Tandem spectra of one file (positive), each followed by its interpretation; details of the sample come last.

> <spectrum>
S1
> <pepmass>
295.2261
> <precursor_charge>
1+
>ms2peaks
* 55.0547 16 = C4H7+
* 67.0545 37 = C5H7+
* 69.0701 27 = C5H9+
* 79.0544 23 = C6H7+
* 81.0701 43 = C6H9+
* 83.0493 15 = C5H7O+
* 83.0857 18 = C6H11+
* 93.0700 36 = C7H9+
* 95.0491 20 = C6H7O+
* 95.0855 37 = C7H11+
* 97.1012 18 = C7H13+
* 105.0699 15 = C8H9+
* 107.0856 21 = C8H11+
* 109.1012 19 = C8H13+
* 119.0855 17 = C9H11+
* 121.1010 22 = C9H13+
* 133.1012 18 = C10H13+
* 139.1118 15 = C9H15O+
* 147.1168 15 = C11H15+
* 161.1324 14 = C12H17+
* 277.2160 72 = C18H29O2+
* 295.2260 100 = C18H31O3+ precursor
Interpretation: Ion formula C18H31O3+; adduct and structure open. It comes off at 337 s.

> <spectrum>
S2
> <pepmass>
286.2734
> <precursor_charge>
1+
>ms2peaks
* 60.0450 11 = C2H6NO+
* 62.0510 5
* 240.2680 7 = C16H34N+
* 256.2633 62 = C16H34NO+
* 268.2634 14 = C17H34NO+
* 286.2744 100 = C17H36NO2+ precursor
Interpretation: Ion C17H36NO2+, likely [M+H]+ of C17H35NO2; structure open. It comes off at 349 s.

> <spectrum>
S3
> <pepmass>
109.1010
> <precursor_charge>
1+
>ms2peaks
* 53.0391 3
* 55.0548 7 = C4H7+
* 65.0390 3
* 67.0546 100 = C5H7+
* 68.0578 2
* 69.0702 4
* 72.9374 2
* 79.0544 6 = C6H7+
* 81.0337 4
* 81.0701 30 = C6H9+
* 86.0066 3
* 87.0041 18
* 96.0094 2
* 107.0854 4
* 109.1012 87 = C8H13+ precursor
Interpretation: Ion formula C8H13+; adduct and structure open. It comes off at 318 s.

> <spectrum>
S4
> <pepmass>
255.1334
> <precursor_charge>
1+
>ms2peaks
* 72.0810 5 = C4H10N+
* 84.0809 100 = C5H10N+
* 85.0285 15 = C4H5O2+
* 86.9250 3
* 91.9089 4
* 91.9141 7
* 98.0601 5 = C5H8NO+
* 128.0706 15 = C6H10NO2+
* 130.0861 57 = C6H12NO2+
* 145.1017 4
* 159.1163 5
* 171.1174 5
* 185.1338 4
* 192.1019 45 = C11H14NO2+
* 213.1635 4
* 213.8761 3
* 255.1352 23 = C12H19N2O4+ precursor
Interpretation: Ion formula C12H19N2O4+; adduct and structure open. Likely class: Carboxylic acids and derivatives. It comes off at 327 s.
Possible structures for C12H18N2O4 [M+H]+ (probability): Furosine, NC(CCCCNCC(=O)c1ccco1)C(=O)O (0.34); Pyridosine, Cc1cc(=O)c(O)cn1CCCCC(N)C(=O)O (0.13); not listed (0.53)

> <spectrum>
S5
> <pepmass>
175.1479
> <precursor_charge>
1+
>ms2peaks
* 55.0548 2 = C4H7+
* 69.0702 4 = C5H9+
* 81.0700 12 = C6H9+
* 83.0858 2
* 85.0285 11
* 91.0542 5 = C7H7+
* 91.9109 1
* 93.0697 5 = C7H9+
* 95.0854 8 = C7H11+
* 98.9842 2
* 105.0699 23 = C8H9+
* 107.0854 7 = C8H11+
* 117.0700 1
* 119.0855 53 = C9H11+
* 120.0889 2
* 121.1013 1
* 131.0853 3 = C10H11+
* 133.1012 45 = C10H13+
* 134.1044 1
* 147.1169 19 = C11H15+
* 157.1008 1
* 175.1482 100 = C13H19+ precursor
Interpretation: Ion formula C13H19+; adduct and structure open. It comes off at 317 s.
Possible structures for C13H20O [M+H-H2O]+ (probability): 2,5,5-trimethyl-1,3,6,7-tetrahydronaphthalen-2-ol, CC1(O)CC=C2C(=CCCC2(C)C)C1 (0.12); CC1=CC2=CC(O)CC(C)(C)C2CC1 (in silico) (0.03); not listed (0.85)

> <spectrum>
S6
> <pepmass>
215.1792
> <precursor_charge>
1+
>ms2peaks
* 81.0702 3 = C6H9+
* 83.0858 2 = C6H11+
* 91.0539 2 = C7H7+
* 93.0700 3 = C7H9+
* 95.0855 8 = C7H11+
* 95.8630 2
* 105.0699 7 = C8H9+
* 107.0855 11 = C8H11+
* 109.1013 4 = C8H13+
* 119.0857 9 = C9H11+
* 121.1012 9 = C9H13+
* 131.0855 10 = C10H11+
* 133.1015 6 = C10H13+
* 135.1164 2 = C10H15+
* 145.1013 24 = C11H13+
* 147.1165 2 = C11H15+
* 157.0999 2
* 159.1167 32 = C12H15+
* 173.1324 23 = C13H17+
* 186.1395 2
* 187.1483 9 = C14H19+
* 215.1796 100 = C16H23+ precursor
Interpretation: Ion formula C16H23+; adduct and structure open. It comes off at 326 s.

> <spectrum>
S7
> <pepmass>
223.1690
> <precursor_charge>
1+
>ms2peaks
* 67.0546 33 = C5H7+
* 69.0702 7 = C5H9+
* 79.0545 10 = C6H7+
* 81.0699 67 = C6H9+
* 93.0698 13 = C7H9+
* 95.0855 100 = C7H11+
* 105.0698 6 = C8H9+
* 107.0856 24 = C8H11+
* 109.1013 54 = C8H13+
* 121.1017 20 = C9H13+
* 123.1173 7 = C9H15+
* 145.1008 7 = C11H13+
* 161.1328 7 = C12H17+
* 163.1483 23 = C12H19+
* 177.1644 9 = C13H21+
* 187.1481 26 = C14H19+
* 194.1379 7
* 205.1590 7 = C14H21O+
* 223.1688 66 = C14H23O2+ precursor
Interpretation: Ion formula C14H23O2+; adduct and structure open. It comes off at 320 s.

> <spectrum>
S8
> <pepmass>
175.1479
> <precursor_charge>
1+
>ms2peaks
* 62.9132 3
* 69.0702 4 = C5H9+
* 81.0701 11 = C6H9+
* 81.0919 3
* 85.0286 4
* 86.8973 3
* 91.0544 4 = C7H7+
* 92.9003 4
* 95.0852 3 = C7H11+
* 105.0494 3
* 105.0698 18 = C8H9+
* 107.0856 6 = C8H11+
* 119.0857 34 = C9H11+
* 133.1012 37 = C10H13+
* 133.9290 3
* 147.1168 5 = C11H15+
* 151.9381 15
* 175.1481 100 = C13H19+ precursor
Interpretation: Ion formula C13H19+; adduct and structure open. It comes off at 354 s.

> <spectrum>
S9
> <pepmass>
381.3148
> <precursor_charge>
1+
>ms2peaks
* 81.0702 21 = C6H9+
* 85.0286 7
* 95.0856 31 = C7H11+
* 107.0855 12 = C8H11+
* 109.1011 26 = C8H13+
* 119.0854 12 = C9H11+
* 121.1011 11 = C9H13+
* 123.1172 8 = C9H15+
* 135.1172 10 = C10H15+
* 145.1013 44 = C11H13+
* 147.1171 11 = C11H15+
* 149.1327 25 = C11H17+
* 159.1169 21 = C12H15+
* 161.1325 34 = C12H17+
* 173.1319 7 = C13H17+
* 175.1482 10 = C13H19+
* 187.1483 9 = C14H19+
* 189.1626 8
* 201.1626 8
* 213.1644 8 = C16H21+
* 215.1796 32 = C16H23+
* 381.3142 100 = C27H41O+ precursor
Interpretation: Ion formula C27H41O+; adduct and structure open. It comes off at 333 s.

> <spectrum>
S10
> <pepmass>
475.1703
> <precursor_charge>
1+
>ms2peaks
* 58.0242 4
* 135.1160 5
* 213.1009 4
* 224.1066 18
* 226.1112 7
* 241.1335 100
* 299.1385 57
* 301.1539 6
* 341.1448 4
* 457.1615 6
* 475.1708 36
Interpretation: Unassigned. It comes off at 319 s.

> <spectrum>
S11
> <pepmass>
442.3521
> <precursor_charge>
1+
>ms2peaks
* 55.0547 3
* 57.0339 2
* 60.0812 16 = C3H10N+
* 67.0545 2
* 69.0702 8 = C5H9+
* 81.0700 5 = C6H9+
* 83.0856 5 = C6H11+
* 85.0285 100 = C4H5O2+
* 93.0699 1
* 95.0855 5 = C7H11+
* 97.1012 4 = C7H13+
* 107.0855 2
* 109.1012 3
* 111.1167 2
* 121.1011 2
* 123.1166 2
* 133.1012 1
* 135.1166 2
* 144.1018 4
* 149.1324 1
* 175.1484 1
* 442.3529 40 = C25H48NO5+ precursor
Interpretation: Level 3: CAR 18:1;O | C25H47NO5 | [M+H]+. The places of the oxygens and of any double bond are not determined. It comes off at 317 s.

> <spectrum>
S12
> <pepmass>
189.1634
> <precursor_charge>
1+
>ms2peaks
* 55.0547 2 = C4H7+
* 67.0545 2 = C5H7+
* 69.0701 4 = C5H9+
* 81.0700 12 = C6H9+
* 83.0856 2 = C6H11+
* 91.0541 4 = C7H7+
* 93.0699 5 = C7H9+
* 95.0855 20 = C7H11+
* 105.0699 16 = C8H9+
* 107.0855 9 = C8H11+
* 109.1012 7 = C8H13+
* 119.0855 28 = C9H11+
* 121.1011 4 = C9H13+
* 131.0856 2 = C10H11+
* 133.1011 32 = C10H13+
* 145.1012 2 = C11H13+
* 146.1055 2
* 147.0803 3
* 147.1169 24 = C11H15+
* 161.1326 10 = C12H17+
* 171.1169 2
* 189.1638 100 = C14H21+ precursor
Interpretation: Ion formula C14H21+; adduct and structure open. It comes off at 317 s.

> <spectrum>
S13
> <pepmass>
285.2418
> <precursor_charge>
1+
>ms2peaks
* 55.0548 4 = C4H7+
* 57.0339 22 = C3H5O+
* 57.0704 47 = C4H9+
* 69.0702 22 = C5H9+
* 71.0859 30 = C5H11+
* 81.0699 38 = C6H9+
* 83.0858 9 = C6H11+
* 85.1013 25 = C6H13+
* 95.0854 23 = C7H11+
* 97.1011 18 = C7H13+
* 109.1012 27 = C8H13+
* 111.1169 9 = C8H15+
* 123.1167 8 = C9H15+
* 137.1319 5 = C10H17+
* 145.1017 5
* 164.1222 4
* 229.2165 6 = C14H29O2+
* 285.2429 100 = C17H33O3+ precursor
Interpretation: MG 14:0, C17H34O4, [M+H-H2O]+ (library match). The spectrum gives chain length, not branching or attachment site. (monoacylglycerol). It comes off at 325 s.

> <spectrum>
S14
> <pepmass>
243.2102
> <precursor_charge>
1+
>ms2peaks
* 67.0546 6 = C5H7+
* 81.0702 5 = C6H9+
* 91.0542 6 = C7H7+
* 93.0699 6 = C7H9+
* 95.0855 9 = C7H11+
* 105.0698 7 = C8H9+
* 107.0854 5 = C8H11+
* 109.1009 7 = C8H13+
* 119.0855 8 = C9H11+
* 121.1012 13 = C9H13+
* 131.0855 12 = C10H11+
* 133.1012 12 = C10H13+
* 135.1165 8 = C10H15+
* 145.1010 11 = C11H13+
* 147.1169 22 = C11H15+
* 159.1167 11 = C12H15+
* 161.1325 19 = C12H17+
* 173.1327 12 = C13H17+
* 175.1482 4 = C13H19+
* 187.1482 10 = C14H19+
* 201.1636 4 = C15H21+
* 243.2107 100 = C18H27+ precursor
Interpretation: Ion formula C18H27+; adduct and structure open. It comes off at 319 s.

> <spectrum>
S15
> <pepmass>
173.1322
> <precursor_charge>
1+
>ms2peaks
* 67.0545 3 = C5H7+
* 81.0701 1
* 86.9574 1
* 90.9032 1
* 91.0543 1
* 93.0698 1
* 105.0700 3 = C8H9+
* 117.0699 2 = C9H9+
* 118.9671 1
* 119.0855 3 = C9H11+
* 129.0696 1
* 131.0855 33 = C10H11+
* 131.9297 1
* 132.0891 1
* 143.0856 3 = C11H11+
* 144.0936 4 = C11H12+•
* 145.1012 24 = C11H13+
* 146.1041 1
* 149.9406 2
* 158.1090 11 = C12H14+•
* 171.1167 1
* 173.1326 100 = C13H17+ precursor
Interpretation: Ion formula C13H17+; adduct and structure open. It comes off at 318 s.

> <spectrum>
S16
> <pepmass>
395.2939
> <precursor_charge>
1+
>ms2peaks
* 81.0700 22 = C6H9+
* 95.0855 31 = C7H11+
* 107.0855 23 = C8H11+
* 109.1012 21 = C8H13+
* 119.0857 22 = C9H11+
* 121.1013 15 = C9H13+
* 123.1167 12 = C9H15+
* 133.1013 13 = C10H13+
* 135.1173 14 = C10H15+
* 145.1012 14 = C11H13+
* 147.1167 21 = C11H15+
* 149.1325 26 = C11H17+
* 159.1170 27 = C12H15+
* 161.1325 38 = C12H17+
* 163.1479 13 = C12H19+
* 173.1325 23 = C13H17+
* 175.1480 35 = C13H19+
* 187.1478 18 = C14H19+
* 201.1639 13 = C15H21+
* 233.1536 15 = C15H21O2+
* 349.2885 15 = C26H37+
* 395.2931 100 = C27H39O2+ precursor
Interpretation: Ion formula C27H39O2+; adduct and structure open. It comes off at 317 s.

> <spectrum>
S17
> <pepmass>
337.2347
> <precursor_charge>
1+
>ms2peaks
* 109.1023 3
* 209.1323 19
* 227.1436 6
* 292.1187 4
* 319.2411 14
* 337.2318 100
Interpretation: No confident match or formula. It comes off at 322 s.

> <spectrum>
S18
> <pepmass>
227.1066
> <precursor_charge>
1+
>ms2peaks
* 91.0543 24 = C7H7+
* 97.0285 2 = C5H5O2+
* 103.0541 4 = C8H7+
* 117.0698 35 = C9H9+
* 121.0649 18 = C8H9O+
* 123.0440 4 = C7H7O2+
* 129.0697 9 = C10H9+
* 131.0853 4 = C10H11+
* 135.0441 3 = C8H7O2+
* 141.0710 3
* 143.0855 11 = C11H11+
* 149.0598 37 = C9H9O2+
* 167.0856 16 = C13H11+
* 171.1166 3 = C13H15+
* 177.0695 3 = C14H9+
* 194.0721 5 = C14H10O+•
* 195.0801 8 = C14H11O+
* 196.0897 2
* 209.0969 3 = C15H13O+
* 212.0840 8 = C14H12O2+•
* 227.1067 100 = C15H15O2+ precursor
Interpretation: Ion formula C15H15O2+; adduct and structure open. It comes off at 331 s.

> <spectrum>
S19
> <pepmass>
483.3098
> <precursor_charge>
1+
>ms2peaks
* 81.0699 38 = C6H9+
* 95.0855 73 = C7H11+
* 107.0857 34 = C8H11+
* 119.0853 64 = C9H11+
* 133.1011 49 = C10H13+
* 135.1167 49 = C10H15+
* 145.1010 46 = C11H13+
* 147.1168 48 = C11H15+
* 159.1174 85 = C12H15+
* 161.1325 100 = C12H17+
* 171.1168 71 = C13H15+
* 173.1325 53 = C13H17+
* 175.1483 38 = C13H19+
* 183.1167 40 = C14H15+
* 185.1323 56 = C14H17+
* 187.1488 50 = C14H19+
* 189.1274 41 = C13H17O+
* 199.1475 31 = C15H19+
* 203.1429 68 = C14H19O+
* 231.1382 72 = C15H19O2+
* 233.1538 33 = C15H21O2+
* 235.1696 30 = C15H23O2+
Interpretation: Ion formula C30H43O5+; adduct and structure open. It comes off at 323 s.

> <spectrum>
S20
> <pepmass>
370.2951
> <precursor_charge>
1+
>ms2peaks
* 60.0811 9 = C3H10N+
* 69.0702 16 = C5H9+
* 78.8817 4
* 85.0285 100 = C4H5O2+
* 95.0854 6 = C7H11+
* 97.0921 4
* 97.1012 5 = C7H13+
* 107.0861 5 = C8H11+
* 111.1166 4 = C8H15+
* 133.1008 5 = C10H13+
* 160.1205 7
* 171.0650 7 = C8H11O4+
* 209.1888 5
* 268.2635 20 = C17H34NO+
* 311.2217 5 = C18H31O4+
* 370.2943 64 = C21H40NO4+ precursor
Interpretation: CAR 14:1, C21H39NO4, [M+H]+; acylcarnitine by its class-specific fragments. The chain is known only by its carbons and double bonds. It comes off at 331 s.

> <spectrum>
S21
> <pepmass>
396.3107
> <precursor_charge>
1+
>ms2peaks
* 55.0548 4
* 57.0340 1
* 60.0812 14 = C3H10N+
* 67.0545 2
* 69.0702 7 = C5H9+
* 81.0699 4
* 83.0857 3
* 85.0285 100 = C4H5O2+
* 95.0856 3
* 97.1012 3
* 109.1013 2
* 121.1010 1
* 133.1009 2
* 135.1168 1
* 137.1326 1
* 144.1020 4
* 147.1168 1
* 161.1329 1
* 217.1950 3
* 396.3109 46 = C23H42NO4+ precursor
Interpretation: Ion formula C23H42NO4+; adduct and structure open. Likely class: Fatty Acyls. It comes off at 352 s.

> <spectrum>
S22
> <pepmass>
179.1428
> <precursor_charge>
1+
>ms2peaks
* 56.9653 18
* 67.0546 28 = C5H7+
* 72.9373 8
* 79.0545 26 = C6H7+
* 81.0700 63 = C6H9+
* 83.0494 8 = C5H7O+
* 83.0855 16 = C6H11+
* 91.0542 25 = C7H7+
* 93.0699 23 = C7H9+
* 95.0855 48 = C7H11+
* 97.0649 18 = C6H9O+
* 105.0699 32 = C8H9+
* 107.0857 9 = C8H11+
* 109.1013 8 = C8H13+
* 119.0854 33 = C9H11+
* 133.1013 36 = C10H13+
* 135.1169 8 = C10H15+
* 138.9585 8
* 155.9751 13
* 156.9692 35
* 161.1326 45 = C12H17+
* 179.1428 100 = C12H19O+ precursor
Interpretation: Ion formula C12H19O+; adduct and structure open. It comes off at 320 s.

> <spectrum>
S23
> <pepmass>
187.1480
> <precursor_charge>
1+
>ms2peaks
* 57.0703 2
* 67.0546 2
* 69.0337 2
* 81.0336 2
* 81.0701 4 = C6H9+
* 88.0216 5
* 91.0543 1
* 93.0698 2
* 95.0855 2
* 105.0699 5 = C8H9+
* 107.0854 2
* 117.0698 5 = C9H9+
* 119.0855 5 = C9H11+
* 131.0856 20 = C10H11+
* 133.1014 4 = C10H13+
* 143.0862 2
* 145.1013 68 = C11H13+
* 146.1051 2
* 158.1091 4
* 159.1169 19 = C12H15+
* 172.1248 5
* 187.1482 100 = C14H19+ precursor
Interpretation: Ion formula C14H19+; adduct and structure open. It comes off at 333 s.

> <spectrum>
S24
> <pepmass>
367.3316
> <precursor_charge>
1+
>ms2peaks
* 55.0816 8
* 72.0811 62 = C4H10N+
* 85.0283 16 = C4H5O2+
* 109.1011 9 = C8H13+
* 210.7772 11
* 293.2108 11
* 339.1021 12
* 350.3055 100 = C22H40NO2+
* 367.3317 100 = C22H43N2O2+ precursor
Interpretation: Ion formula C22H43N2O2+; adduct and structure open. It comes off at 339 s.

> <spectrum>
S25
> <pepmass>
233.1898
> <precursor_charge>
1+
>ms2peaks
* 81.0701 30 = C6H9+
* 93.0699 9 = C7H9+
* 95.0856 38 = C7H11+
* 105.0700 28 = C8H9+
* 107.0856 41 = C8H11+
* 109.1011 32 = C8H13+
* 119.0854 39 = C9H11+
* 121.1012 32 = C9H13+
* 123.1168 9 = C9H15+
* 131.0856 17 = C10H11+
* 133.1015 35 = C10H13+
* 135.1165 17 = C10H15+
* 145.1010 45 = C11H13+
* 147.1165 16 = C11H15+
* 149.1325 23 = C11H17+
* 159.1170 52 = C12H15+
* 161.1324 9 = C12H17+
* 173.1327 51 = C13H17+
* 175.1478 36 = C13H19+
* 187.1485 23 = C14H19+
* 215.1797 97 = C16H23+
* 233.1899 100 = C16H25O+ precursor
Interpretation: Ion formula C16H25O+; adduct and structure open. It comes off at 335 s.

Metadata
Organism: Mus musculus
Instrument: Q Exactive
Preparation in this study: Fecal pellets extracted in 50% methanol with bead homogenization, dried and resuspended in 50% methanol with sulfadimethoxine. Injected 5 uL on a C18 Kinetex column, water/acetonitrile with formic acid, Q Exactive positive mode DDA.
Latitude and longitude as deposited: 40.10 N, 107.25 W
Strain: C57BL/6N
Social defeat: SD
Method: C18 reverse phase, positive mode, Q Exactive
Time: day 62
Treatment: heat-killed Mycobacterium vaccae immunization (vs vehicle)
Material: feces
Setting: normal light:dark cycle
Project: ONR Primary - Stool
Repository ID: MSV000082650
